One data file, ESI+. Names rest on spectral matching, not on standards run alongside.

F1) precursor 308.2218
strong (>30%): 192.1385 [C12H18NO+] 290.2115 [C18H28NO2+]
medium (5-30%): 80.0502 [C5H6N+] 99.0810 [C6H11O+] 164.1071 [C10H14NO+] 308.2218 [C18H30NO3+ precursor]
weak (<5%): 107.0860 [C8H11+] 125.0966 184.0731 262.2166
Best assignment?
Likely formula C18H29NO3 ([M+H]+, ion C18H30NO3+). Retention 360 s.
Possible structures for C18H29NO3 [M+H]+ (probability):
CCCCCc1ccc(C(=O)CCCCCCCC(=O)O)[nH]1 (in silico), p=0.18
something else, p=0.82

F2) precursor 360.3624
strong (>30%): 91.0548 [C7H7+] 360.3625 [C25H46N+ precursor]
medium (5-30%): 268.2999 [C18H38N+]
weak (<5%): 172.1332 207.0626 342.3004 351.1879
What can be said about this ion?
Ion formula C25H46N+; adduct and structure open. Retention 368 s.

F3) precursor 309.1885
strong (>30%): 111.0267 [C6H7S+] 239.1101 [C13H19O2S+]
medium (5-30%): 95.0862 [C7H11+] 97.0111 [C5H5S+] 123.0808 [C8H11O+] 193.1225 [C12H17O2+] 203.0887 221.0997 [C13H17OS+] 291.1729 309.1867 [C18H29O2S+ precursor]
Which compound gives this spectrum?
Precursor ion composition C18H29O2S+; no structure assigned. Retention 371 s.

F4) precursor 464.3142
strong (>30%): 292.2999 [C20H38N+] 310.3104 [C20H40NO+] 446.3017 464.3130 [C23H47NO6P+ precursor]
medium (5-30%): 81.0705 [C6H9+] 84.0814 [C5H10N+] 95.0861 [C7H11+] 98.9846 [H4O4P+] 155.0104 [C3H8O5P+] 390.2779 [C20H41NO4P+]
What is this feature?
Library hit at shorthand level: LPE O-18:2 | C23H46NO6P | [M+H]+. Retention 371 s.

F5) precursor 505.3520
strong (>30%): 81.0705 [C6H9+] 93.0704 [C7H9+] 95.0861 [C7H11+] 97.1016 [C7H13+] 99.0809 [C6H11O+] 105.0704 [C8H9+] 107.0858 [C8H11+] 133.1012 221.1539 [C14H21O2+] 277.2169 [C18H29O2+]
What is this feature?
Ion formula C30H49O6+; adduct and structure open. Retention 357 s.

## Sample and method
Sample origin: Mus musculus
MS platform: Q Exactive
Run details: material: feces; time: day 75; treatment: iron-supplemented diet (0.6% Fe); health: healthy; diet phase: returned to normal diet; extract: methanol-water (4:1); method: C18 reverse phase, ESI positive, Q Exactive, microflow
Data set: 09182020 Mouse diet study microflow
